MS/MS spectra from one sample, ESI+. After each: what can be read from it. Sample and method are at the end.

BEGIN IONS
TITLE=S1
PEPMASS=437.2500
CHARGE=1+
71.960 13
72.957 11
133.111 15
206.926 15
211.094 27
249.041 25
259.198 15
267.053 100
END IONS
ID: Unknown. tR 3.3 min.

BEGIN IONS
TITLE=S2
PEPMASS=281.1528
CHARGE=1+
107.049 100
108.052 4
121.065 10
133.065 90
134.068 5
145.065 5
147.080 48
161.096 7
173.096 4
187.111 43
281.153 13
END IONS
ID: Composition C19H21O2+; not identified further. Estimated probability 0.98. tR 3.3 min.
Assigned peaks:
107.049 C7H7O+
121.065 C8H9O+
133.065 C9H9O+
145.065 C10H9O+
147.080 C10H11O+
161.096 C11H13O+
173.096 C12H13O+
187.111 C13H15O+ (loss of C6H6O)
281.153 C19H21O2+ (precursor)

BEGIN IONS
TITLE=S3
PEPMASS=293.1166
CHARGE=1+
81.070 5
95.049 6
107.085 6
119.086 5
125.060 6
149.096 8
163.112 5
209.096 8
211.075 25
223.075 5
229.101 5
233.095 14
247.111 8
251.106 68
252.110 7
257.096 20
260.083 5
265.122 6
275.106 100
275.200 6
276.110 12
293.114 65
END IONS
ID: No annotation. tR 3.3 min.

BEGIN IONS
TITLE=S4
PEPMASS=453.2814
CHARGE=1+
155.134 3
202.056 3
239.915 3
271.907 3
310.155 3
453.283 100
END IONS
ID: Not annotated. tR 3.3 min.

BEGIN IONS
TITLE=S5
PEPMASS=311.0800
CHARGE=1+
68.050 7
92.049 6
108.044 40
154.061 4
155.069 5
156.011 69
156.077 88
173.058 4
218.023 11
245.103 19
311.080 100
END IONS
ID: [M+H]+ of Sulfadimethoxine (C12H14N4O4S); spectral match. O=S(=O)(Nc1cc(OC)nc(OC)n1)c1ccc(N)cc1 Ambiguous: Sulfadoxine (COc1ncnc(NS(=O)(=O)c2ccc(N)cc2)c1OC) fits too. tR 3.6 min.
Assigned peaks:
92.049 C6H6N+
108.044 C6H6NO+
154.061 C6H8N3O2+
156.011 C6H6NO2S+
156.077 C6H10N3O2+
218.023 C6H8N3O4S+ (loss of C6H7N)
245.103 C12H13N4O2+ (loss of H2O2S)
311.080 C12H15N4O4S+ (precursor)

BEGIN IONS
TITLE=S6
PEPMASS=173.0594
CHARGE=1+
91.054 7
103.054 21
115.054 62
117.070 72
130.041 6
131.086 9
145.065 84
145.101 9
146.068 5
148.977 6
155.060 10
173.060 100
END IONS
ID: Composition C11H9O2+; not identified further. Estimated probability 1.00. tR 3.2 min.
Assigned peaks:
91.054 C7H7+ (loss of C4H2O2)
103.054 C8H7+ (loss of C3H2O2)
115.054 C9H7+ (loss of C2H2O2)
117.070 C9H9+ (loss of C2O2)
145.065 C10H9O+ (loss of CO)
173.060 C11H9O2+ (precursor)

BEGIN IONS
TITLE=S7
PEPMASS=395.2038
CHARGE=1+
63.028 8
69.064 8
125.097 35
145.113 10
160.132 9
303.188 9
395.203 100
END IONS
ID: Not annotated. tR 3.8 min.

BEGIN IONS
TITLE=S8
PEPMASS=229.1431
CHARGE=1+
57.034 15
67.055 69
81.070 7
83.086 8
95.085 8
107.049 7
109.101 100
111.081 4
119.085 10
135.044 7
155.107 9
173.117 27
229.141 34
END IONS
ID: Ion C12H21O4+, likely [M+H]+ of C12H20O4; structure open. Estimated probability 0.95. tR 3.3 min.
Assigned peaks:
57.034 C3H5O+
67.055 C5H7+
81.070 C6H9+
83.086 C6H11+
95.085 C7H11+
107.049 C7H7O+
109.101 C8H13+
111.081 C7H11O+
119.085 C9H11+
155.107 C9H15O2+ (loss of C3H6O2)
173.117 C9H17O3+ (loss of C3H4O)
229.141 C12H21O4+ (precursor)

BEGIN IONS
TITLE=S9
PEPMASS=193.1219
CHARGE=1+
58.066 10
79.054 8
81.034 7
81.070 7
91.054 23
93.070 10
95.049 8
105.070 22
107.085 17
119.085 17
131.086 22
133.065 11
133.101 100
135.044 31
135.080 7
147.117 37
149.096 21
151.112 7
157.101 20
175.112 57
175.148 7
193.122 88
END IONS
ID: Composition C12H17O2+; not identified further. Estimated probability 1.00. tR 3.7 min.
Possible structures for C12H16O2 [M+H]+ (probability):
0.10 CC(=O)OC1CC2CC1C1CC=CC21
0.06 C=C(C)C1C=CC2(C)OC(=O)CC2C1
0.84 something else
Assigned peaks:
79.054 C6H7+
81.034 C5H5O+
81.070 C6H9+
91.054 C7H7+
93.070 C7H9+
95.049 C6H7O+ (loss of C6H10O)
105.070 C8H9+ (loss of C4H8O2)
107.085 C8H11+ (loss of C4H6O2)
119.085 C9H11+ (loss of C3H6O2)
131.086 C10H11+ (loss of C2H6O2)
133.065 C9H9O+ (loss of C3H8O)
133.101 C10H13+ (loss of C2H4O2)
135.044 C8H7O2+ (loss of C4H10)
135.080 C9H11O+ (loss of C3H6O)
147.117 C11H15+ (loss of CH2O2)
149.096 C10H13O+ (loss of C2H4O)
151.112 C10H15O+ (loss of C2H2O)
157.101 C12H13+ (loss of 2 H2O)
175.112 C12H15O+ (loss of H2O)
193.122 C12H17O2+ (precursor)

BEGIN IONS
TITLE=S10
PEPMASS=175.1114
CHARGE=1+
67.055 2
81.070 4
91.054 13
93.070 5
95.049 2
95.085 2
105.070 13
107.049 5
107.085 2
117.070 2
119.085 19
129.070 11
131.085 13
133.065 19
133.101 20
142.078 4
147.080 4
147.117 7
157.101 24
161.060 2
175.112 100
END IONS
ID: Composition C12H15O+; not identified further. Estimated probability 1.00. tR 3.7 min.
Assigned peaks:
67.055 C5H7+
81.070 C6H9+ (loss of C6H6O)
91.054 C7H7+ (loss of C5H8O)
93.070 C7H9+ (loss of C5H6O)
95.049 C6H7O+ (loss of C6H8)
95.085 C7H11+ (loss of C5H4O)
105.070 C8H9+ (loss of C4H6O)
107.049 C7H7O+ (loss of C5H8)
107.085 C8H11+ (loss of C4H4O)
117.070 C9H9+ (loss of C3H6O)
119.085 C9H11+ (loss of C3H4O)
129.070 C10H9+ (loss of C2H6O)
131.085 C10H11+ (loss of C2H4O)
133.065 C9H9O+ (loss of C3H6)
133.101 C10H13+ (loss of C2H2O)
142.078 C11H10+•
147.080 C10H11O+ (loss of C2H4)
147.117 C11H15+ (loss of CO)
157.101 C12H13+ (loss of H2O)
175.112 C12H15O+ (precursor)

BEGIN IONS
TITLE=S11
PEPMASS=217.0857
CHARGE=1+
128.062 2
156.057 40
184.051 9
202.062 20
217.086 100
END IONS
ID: Composition C13H13O3+; not identified further. Estimated probability 1.00. tR 3.2 min.
Assigned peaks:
156.057 C11H8O+•
184.051 C12H8O2+•
202.062 C12H10O3+•
217.086 C13H13O3+ (precursor)

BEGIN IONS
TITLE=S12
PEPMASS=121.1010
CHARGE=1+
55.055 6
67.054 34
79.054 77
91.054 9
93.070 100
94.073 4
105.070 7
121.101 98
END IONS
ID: Composition C9H13+; not identified further. Estimated probability 1.00. tR 3.8 min.
Assigned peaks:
55.055 C4H7+ (loss of C5H6)
67.054 C5H7+ (loss of C4H6)
79.054 C6H7+ (loss of C3H6)
91.054 C7H7+ (loss of C2H6)
93.070 C7H9+ (loss of C2H4)
105.070 C8H9+ (loss of CH4)
121.101 C9H13+ (precursor)

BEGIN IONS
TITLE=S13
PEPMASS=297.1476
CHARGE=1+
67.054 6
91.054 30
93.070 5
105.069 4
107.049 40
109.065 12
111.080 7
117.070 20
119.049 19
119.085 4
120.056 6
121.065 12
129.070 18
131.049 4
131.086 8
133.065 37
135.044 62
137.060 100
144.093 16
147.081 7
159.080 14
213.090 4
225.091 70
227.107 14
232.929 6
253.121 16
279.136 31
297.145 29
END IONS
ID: Composition C19H21O3+; not identified further. Estimated probability 1.00. tR 3.8 min.
Assigned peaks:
67.054 C5H7+
91.054 C7H7+
93.070 C7H9+
105.069 C8H9+
107.049 C7H7O+
109.065 C7H9O+
111.080 C7H11O+
117.070 C9H9+
119.049 C8H7O+
119.085 C9H11+
121.065 C8H9O+
129.070 C10H9+
131.049 C9H7O+
131.086 C10H11+
133.065 C9H9O+
135.044 C8H7O2+
137.060 C8H9O2+
144.093 C11H12+•
147.081 C10H11O+
159.080 C11H11O+
213.090 C14H13O2+ (loss of C5H8O)
225.091 C15H13O2+ (loss of C4H8O)
227.107 C15H15O2+ (loss of C4H6O)
253.121 C17H17O2+ (loss of C2H4O)
297.145 C19H21O3+ (precursor)

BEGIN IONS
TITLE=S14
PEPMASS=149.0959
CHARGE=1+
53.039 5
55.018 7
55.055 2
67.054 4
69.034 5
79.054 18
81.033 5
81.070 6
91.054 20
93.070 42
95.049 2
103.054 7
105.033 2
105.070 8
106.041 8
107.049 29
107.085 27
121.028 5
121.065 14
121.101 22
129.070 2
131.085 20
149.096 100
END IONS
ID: Composition C10H13O+; not identified further. Estimated probability 1.00. tR 3.2 min.
Assigned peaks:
53.039 C4H5+ (loss of C6H8O)
55.018 C3H3O+ (loss of C7H10)
55.055 C4H7+ (loss of C6H6O)
67.054 C5H7+ (loss of C5H6O)
69.034 C4H5O+ (loss of C6H8)
79.054 C6H7+ (loss of C4H6O)
81.033 C5H5O+ (loss of C5H8)
81.070 C6H9+ (loss of C4H4O)
91.054 C7H7+ (loss of C3H6O)
93.070 C7H9+ (loss of C3H4O)
95.049 C6H7O+ (loss of C4H6)
103.054 C8H7+ (loss of C2H6O)
105.033 C7H5O+ (loss of C3H8)
105.070 C8H9+ (loss of C2H4O)
106.041 C7H6O+•
107.049 C7H7O+ (loss of C3H6)
107.085 C8H11+ (loss of C2H2O)
121.065 C8H9O+ (loss of C2H4)
121.101 C9H13+ (loss of CO)
131.085 C10H11+ (loss of H2O)
149.096 C10H13O+ (precursor)

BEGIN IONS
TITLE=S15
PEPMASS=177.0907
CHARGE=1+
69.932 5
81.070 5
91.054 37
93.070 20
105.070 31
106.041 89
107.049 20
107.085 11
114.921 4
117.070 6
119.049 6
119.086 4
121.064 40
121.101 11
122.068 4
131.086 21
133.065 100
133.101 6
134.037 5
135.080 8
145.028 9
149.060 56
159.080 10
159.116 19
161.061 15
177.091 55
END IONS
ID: Composition C11H13O2+; not identified further. Estimated probability 1.00. tR 3.4 min.
Assigned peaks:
81.070 C6H9+ (loss of C5H4O2)
91.054 C7H7+ (loss of C4H6O2)
93.070 C7H9+ (loss of C4H4O2)
105.070 C8H9+ (loss of C3H4O2)
106.041 C7H6O+•
107.049 C7H7O+ (loss of C4H6O)
107.085 C8H11+ (loss of C3H2O2)
117.070 C9H9+ (loss of C2H4O2)
119.049 C8H7O+ (loss of C3H6O)
119.086 C9H11+ (loss of C2H2O2)
121.064 C8H9O+ (loss of C3H4O)
121.101 C9H13+ (loss of C2O2)
131.086 C10H11+ (loss of CH2O2)
133.065 C9H9O+ (loss of C2H4O)
133.101 C10H13+ (loss of CO2)
135.080 C9H11O+ (loss of C2H2O)
149.060 C9H9O2+ (loss of C2H4)
159.080 C11H11O+ (loss of H2O)
161.061 C10H9O2+ (loss of CH4)
177.091 C11H13O2+ (precursor)

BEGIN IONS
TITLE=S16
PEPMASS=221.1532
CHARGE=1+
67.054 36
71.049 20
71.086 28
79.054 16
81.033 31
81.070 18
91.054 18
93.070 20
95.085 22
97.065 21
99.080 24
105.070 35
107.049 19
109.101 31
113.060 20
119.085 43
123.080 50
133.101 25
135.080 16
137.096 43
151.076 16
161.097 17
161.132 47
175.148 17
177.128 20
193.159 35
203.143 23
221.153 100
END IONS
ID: Composition C14H21O2+; not identified further. Estimated probability 1.00. tR 3.3 min.
Assigned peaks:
67.054 C5H7+
71.049 C4H7O+
71.086 C5H11+
79.054 C6H7+
81.033 C5H5O+
81.070 C6H9+
91.054 C7H7+
93.070 C7H9+
95.085 C7H11+
97.065 C6H9O+
99.080 C6H11O+
105.070 C8H9+
107.049 C7H7O+
109.101 C8H13+
113.060 C6H9O2+
119.085 C9H11+
123.080 C8H11O+ (loss of C6H10O)
133.101 C10H13+ (loss of C4H8O2)
135.080 C9H11O+ (loss of C5H10O)
137.096 C9H13O+ (loss of C5H8O)
151.076 C9H11O2+ (loss of C5H10)
161.097 C11H13O+ (loss of C3H8O)
161.132 C12H17+ (loss of C2H4O2)
175.148 C13H19+ (loss of CH2O2)
177.128 C12H17O+ (loss of C2H4O)
193.159 C13H21O+ (loss of CO)
203.143 C14H19O+ (loss of H2O)
221.153 C14H21O2+ (precursor)

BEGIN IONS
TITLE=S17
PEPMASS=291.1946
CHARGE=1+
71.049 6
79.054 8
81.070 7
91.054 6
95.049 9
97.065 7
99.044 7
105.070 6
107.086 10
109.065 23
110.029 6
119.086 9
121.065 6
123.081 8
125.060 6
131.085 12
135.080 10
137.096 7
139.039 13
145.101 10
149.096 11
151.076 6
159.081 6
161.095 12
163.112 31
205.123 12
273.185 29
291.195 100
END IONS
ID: Composition C18H27O3+; not identified further. Estimated probability 1.00. tR 3.4 min.
Assigned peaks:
71.049 C4H7O+
79.054 C6H7+
81.070 C6H9+
91.054 C7H7+
95.049 C6H7O+
97.065 C6H9O+
99.044 C5H7O2+
105.070 C8H9+
107.086 C8H11+
109.065 C7H9O+
119.086 C9H11+
121.065 C8H9O+
123.081 C8H11O+
125.060 C7H9O2+
131.085 C10H11+
135.080 C9H11O+
137.096 C9H13O+
139.039 C7H7O3+
145.101 C11H13+
149.096 C10H13O+
151.076 C9H11O2+
159.081 C11H11O+
161.095 C11H13O+
163.112 C11H15O+
205.123 C13H17O2+ (loss of C5H10O)
273.185 C18H25O2+ (loss of H2O)
291.195 C18H27O3+ (precursor)

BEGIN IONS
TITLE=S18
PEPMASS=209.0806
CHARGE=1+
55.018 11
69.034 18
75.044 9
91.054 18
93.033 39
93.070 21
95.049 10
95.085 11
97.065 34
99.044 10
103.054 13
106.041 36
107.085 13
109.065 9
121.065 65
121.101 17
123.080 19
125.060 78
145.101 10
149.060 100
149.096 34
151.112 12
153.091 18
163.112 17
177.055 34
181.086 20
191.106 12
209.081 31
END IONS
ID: Composition C11H13O4+; not identified further. Estimated probability 1.00. tR 3.3 min.
Assigned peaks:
55.018 C3H3O+
69.034 C4H5O+
75.044 C3H7O2+
91.054 C7H7+
93.033 C6H5O+
93.070 C7H9+
95.049 C6H7O+
95.085 C7H11+
97.065 C6H9O+
99.044 C5H7O2+
103.054 C8H7+
106.041 C7H6O+•
107.085 C8H11+
109.065 C7H9O+
121.065 C8H9O+ (loss of C3H4O3)
121.101 C9H13+ (loss of C2O4)
123.080 C8H11O+ (loss of C3H2O3)
125.060 C7H9O2+ (loss of C4H4O2)
149.060 C9H9O2+ (loss of C2H4O2)
153.091 C9H13O2+ (loss of C2O2)
177.055 C10H9O3+ (loss of CH4O)
181.086 C10H13O3+ (loss of CO)
209.081 C11H13O4+ (precursor)

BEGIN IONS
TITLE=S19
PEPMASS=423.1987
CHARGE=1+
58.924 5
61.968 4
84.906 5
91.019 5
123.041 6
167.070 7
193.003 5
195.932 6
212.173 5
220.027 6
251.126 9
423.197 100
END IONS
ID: Not annotated. tR 3.2 min.

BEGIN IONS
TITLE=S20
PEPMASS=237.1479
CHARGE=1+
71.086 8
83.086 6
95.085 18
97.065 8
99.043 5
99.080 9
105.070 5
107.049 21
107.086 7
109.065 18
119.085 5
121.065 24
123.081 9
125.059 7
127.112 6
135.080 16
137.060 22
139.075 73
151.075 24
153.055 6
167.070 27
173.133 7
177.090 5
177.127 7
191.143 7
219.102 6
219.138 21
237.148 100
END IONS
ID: Composition C14H21O3+; not identified further. Estimated probability 1.00. tR 3.6 min.
Assigned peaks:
71.086 C5H11+
83.086 C6H11+
95.085 C7H11+
97.065 C6H9O+
99.043 C5H7O2+
99.080 C6H11O+
105.070 C8H9+
107.049 C7H7O+
107.086 C8H11+
109.065 C7H9O+
119.085 C9H11+
121.065 C8H9O+
123.081 C8H11O+
125.059 C7H9O2+
127.112 C8H15O+
135.080 C9H11O+
137.060 C8H9O2+
139.075 C8H11O2+ (loss of C6H10O)
151.075 C9H11O2+ (loss of C5H10O)
153.055 C8H9O3+ (loss of C6H12)
167.070 C9H11O3+ (loss of C5H10)
173.133 C13H17+ (loss of CH2O2 + H2O)
177.127 C12H17O+ (loss of C2H4O2)
191.143 C13H19O+ (loss of CH2O2)
219.138 C14H19O2+ (loss of H2O)
237.148 C14H21O3+ (precursor)

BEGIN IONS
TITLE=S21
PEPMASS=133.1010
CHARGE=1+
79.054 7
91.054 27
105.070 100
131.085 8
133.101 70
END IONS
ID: Composition C10H13+; not identified further. Estimated probability 1.00. tR 3.8 min.
Assigned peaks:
79.054 C6H7+ (loss of C4H6)
91.054 C7H7+ (loss of C3H6)
105.070 C8H9+ (loss of C2H4)
133.101 C10H13+ (precursor)

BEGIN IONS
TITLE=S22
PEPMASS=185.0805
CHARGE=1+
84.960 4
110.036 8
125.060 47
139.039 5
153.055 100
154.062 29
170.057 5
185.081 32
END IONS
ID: Level 2: 3,4,5-Trimethoxyphenol | C9H12O4 | [M+H]+ | COc1cc(O)cc(OC)c1OC. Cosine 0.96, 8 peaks. tR 3.4 min.
Assigned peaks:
125.060 C7H9O2+ (loss of C2H4O2)
139.039 C7H7O3+ (loss of C2H6O)
153.055 C8H9O3+ (loss of CH4O)
154.062 C8H10O3+•
185.081 C9H13O4+ (precursor)

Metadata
Sample origin: Homo sapiens
Mass spectrometer: Q Exactive
Preparation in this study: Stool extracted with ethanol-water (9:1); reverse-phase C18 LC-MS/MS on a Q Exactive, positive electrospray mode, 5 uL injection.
Sample: treatment: sleep restriction/sleep loss; method: C18 reverse phase, positive mode, Q Exactive; material: stool; extract: ethanol-water (9:1); time: visit 1
Dataset: ONR Primary - Stool
Accession: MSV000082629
